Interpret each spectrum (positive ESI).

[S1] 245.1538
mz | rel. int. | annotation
121.1013 | 7 | C9H13+ (loss of C7H8O2)
133.1012 | 8 | C10H13+ (loss of C6H8O2)
135.1169 | 5 | C10H15+ (loss of C6H6O2)
143.0855 | 8 | C11H11+ (loss of C5H10O2)
145.1017 | 5 | C11H13+ (loss of C5H8O2)
157.1011 | 7 | C12H13+ (loss of C4H8O2)
161.0963 | 16 | C11H13O+ (loss of C5H8O)
171.1170 | 6 | C13H15+ (loss of C3H6O2)
185.1325 | 8 | C14H17+ (loss of C2H4O2)
189.0924 | 5 | 
189.1270 | 5 | C13H17O+ (loss of C3H4O)
199.1480 | 5 | C15H19+ (loss of CH2O2)
227.1427 | 5 | C16H19O+ (loss of H2O)
245.1538 | 100 | C16H21O2+ (precursor)
Identity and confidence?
Ion formula C16H21O2+; adduct and structure open. RT = 10.0 min

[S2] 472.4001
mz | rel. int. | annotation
81.0700 | 2 | 
87.0443 | 34 | C4H7O2+
95.0856 | 2 | 
311.2949 | 100 | C20H39O2+ (loss of C7H15NO3)
472.4002 | 26 | C27H54NO5+ (precursor)
Which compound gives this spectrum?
Tentative composition C27H54NO5+. RT = 10.6 min

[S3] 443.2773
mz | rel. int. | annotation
83.0858 | 5 | C6H11+
89.0599 | 100 | C4H9O2+
98.9843 | 4 | 
101.0962 | 5 | C6H13O+
145.1225 | 40 | C8H17O2+
199.0732 | 12 | C6H16O5P+
243.1000 | 3 | 
299.1625 | 4 | C12H28O6P+ (loss of C8H16O2)
309.2794 | 5 | 
310.2827 | 15 | 
324.2975 | 2 | 
What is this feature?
Ion C20H44O8P+, likely [M+H]+ of C20H43O8P; structure open. RT = 10.3 min.
Candidates for C20H43O8P [M+H]+, with the chance of each: 9% CCCCOCCOCCOP(=O)(OCCOCCCC)OCCOCCCC (in silico); 8% CCCCOCCOCCOP(=O)(OCCCC)OCCOCCOCCCC (in silico); 83% none of these

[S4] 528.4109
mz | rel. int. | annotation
83.0857 | 3 | 
85.1014 | 20 | C6H13+
87.0443 | 5 | C4H7O2+
89.0599 | 100 | C4H9O2+
101.0599 | 3 | 
117.0911 | 6 | C6H13O2+
133.0861 | 57 | C6H13O3+
177.1124 | 15 | C8H17O4+
221.1386 | 3 | 
229.2166 | 8 | C14H29O2+
273.2428 | 4 | C16H33O3+
283.1756 | 3 | 
371.2286 | 8 | C16H35O9+ (loss of C10H23N)
511.3842 | 10 | C26H55O9+ (loss of NH3)
Which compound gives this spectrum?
Ion C26H58NO9+, likely [M+NH4]+ of C26H54O9; structure open. RT = 10.2 min.
Candidates for C26H54O9 [M+NH4]+, with the chance of each: 46% CCCCCCCCCCOCCOCCOCCOCCOCCOCCOCCOCCO; 5% CC(C)CCCCCCCOCCOCCOCCOCCOCCOCCOCCOCCO; 49% none of these

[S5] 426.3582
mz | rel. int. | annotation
81.0702 | 8 | C6H9+
83.0858 | 6 | C6H11+
93.0701 | 11 | C7H9+
95.0857 | 12 | C7H11+
97.1014 | 4 | C7H13+
99.0442 | 8 | C5H7O2+
107.0856 | 5 | C8H11+
109.1013 | 5 | C8H13+
121.1014 | 9 | C9H13+
135.1172 | 6 | C10H15+
253.0576 | 16 | 
283.2638 | 4 | C18H35O2+ (loss of C7H13NO2)
309.2793 | 100 | C20H37O2+ (loss of C5H11NO2)
426.3584 | 49 | C25H48NO4+ (precursor)
What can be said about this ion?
Ion formula C25H48NO4+; adduct and structure open. RT = 10.3 min

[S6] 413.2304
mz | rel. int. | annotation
83.0858 | 21 | C6H11+
98.9843 | 17 | H4O4P+
101.0963 | 16 | C6H13O+
125.0000 | 10 | C2H6O4P+
138.9793 | 33 | C2H4O5P+
156.9900 | 100 | C2H6O6P+
164.9952 | 4 | 
183.0057 | 9 | C4H8O6P+
213.0526 | 46 | C6H14O6P+
239.0681 | 5 | C8H16O6P+ (loss of C10H22O2)
257.0787 | 8 | C8H18O7P+ (loss of C10H20O)
262.1886 | 3 | 
313.1415 | 33 | C12H26O7P+ (loss of C6H12O)
413.2296 | 5 | C18H38O8P+ (precursor)
Which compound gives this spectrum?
Ion C18H38O8P+, likely [M+H]+ of C18H37O8P; structure open. RT = 10.3 min.
Candidates for C18H37O8P [M+H]+, with the chance of each: 17% CCCCOCCOP(=O)(OCCOCCCC)OCC(=O)OCCCC (in silico); 83% none of these

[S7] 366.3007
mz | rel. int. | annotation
81.0702 | 25 | C6H9+
85.1014 | 14 | C6H13+
89.0599 | 100 | 
93.0700 | 14 | C7H9+
95.0857 | 26 | C7H11+
109.1012 | 20 | C8H13+
127.1119 | 17 | C8H15O+
133.0861 | 67 | 
133.1011 | 16 | C10H13+
195.1229 | 98 | 
303.2679 | 33 | C21H35O+ (loss of CH5NO2)
321.2786 | 16 | C21H37O2+ (loss of CH3NO)
331.2639 | 39 | C22H35O2+ (loss of H2O + NH3)
349.2720 | 80 | 
What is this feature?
Ion formula C22H40NO3+; adduct and structure open. RT = 10.4 min

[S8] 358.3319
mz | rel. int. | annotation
88.0758 | 5 | 
95.0857 | 2 | 
102.0915 | 100 | 
109.1013 | 2 | 
120.1021 | 9 | 
197.1331 | 3 | 
225.1276 | 5 | 
229.1590 | 2 | 
243.1383 | 2 | 
278.1908 | 9 | 
283.2635 | 61 | C18H35O2+ (loss of C3H9NO)
304.1686 | 2 | 
358.3319 | 70 | C21H44NO3+ (precursor)
Best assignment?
Ion formula C21H44NO3+; adduct and structure open. RT = 10.0 min

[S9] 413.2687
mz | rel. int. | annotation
95.0492 | 55 | C6H7O+
109.0651 | 32 | C7H9O+
119.0857 | 28 | C9H11+
123.0806 | 100 | C8H11O+
145.1013 | 53 | C11H13+
149.0963 | 32 | C10H13O+
151.0756 | 93 | C9H11O2+
173.0964 | 38 | C12H13O+
179.1066 | 29 | C11H15O2+
189.1279 | 33 | C13H17O+
205.1226 | 51 | C13H17O2+
207.1381 | 85 | C13H19O2+
209.1537 | 27 | C13H21O2+
381.2433 | 48 | C25H33O3+ (loss of CH4O)
Annotation?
Ion formula C26H37O4+; adduct and structure open. RT = 10.0 min

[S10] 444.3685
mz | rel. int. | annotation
87.0443 | 32 | C4H7O2+
283.2636 | 100 | C18H35O2+ (loss of C7H15NO3)
444.3687 | 22 | C25H50NO5+ (precursor)
Which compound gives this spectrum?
Ion formula C25H50NO5+; adduct and structure open. RT = 10.1 min

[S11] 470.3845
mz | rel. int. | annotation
81.0703 | 9 | C6H9+
83.0857 | 7 | C6H11+
87.0443 | 56 | C4H7O2+
93.0701 | 14 | C7H9+
95.0856 | 13 | C7H11+
109.1013 | 7 | C8H13+
113.0599 | 8 | C6H9O2+
121.1016 | 9 | C9H13+
137.0962 | 12 | C9H13O+
234.9754 | 9 | 
236.9739 | 7 | 
297.0074 | 16 | 
309.2793 | 100 | C20H37O2+ (loss of C7H15NO3)
470.3843 | 34 | C27H52NO5+ (precursor)
What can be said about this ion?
Ion formula C27H52NO5+; adduct and structure open. RT = 10.3 min

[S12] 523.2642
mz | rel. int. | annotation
117.0548 | 51 | C5H9O3+
139.0368 | 7 | C5H8NaO3+
176.9926 | 12 | C3H7NaO5P+
184.0735 | 17 | C9H12O4+•
185.0771 | 4 | 
195.0031 | 100 | C3H9NaO6P+
235.2037 | 2 | 
311.2585 | 12 | C19H35O3+
329.2692 | 5 | C19H37O4+ (loss of C3H8NaO6P)
333.2404 | 5 | 
351.2515 | 5 | C19H36NaO4+ (loss of C3H9O6P)
369.2617 | 8 | C19H38NaO5+ (loss of C3H7O5P)
381.3293 | 6 | 
523.2648 | 64 | C22H45NaO10P+ (precursor)
Annotation?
Ion C22H45NaO10P+, likely [M+Na]+ of C22H45O10P; structure open. Class: Glycerophospholipids. RT = 10.1 min

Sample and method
Source given for the study: Ocean Environmental Samples
Acquired on: Q Exactive
Method: Q Exactive
Dataset: 220420 EcoHABMBARI0421 EnvMetabOrbi
MassIVE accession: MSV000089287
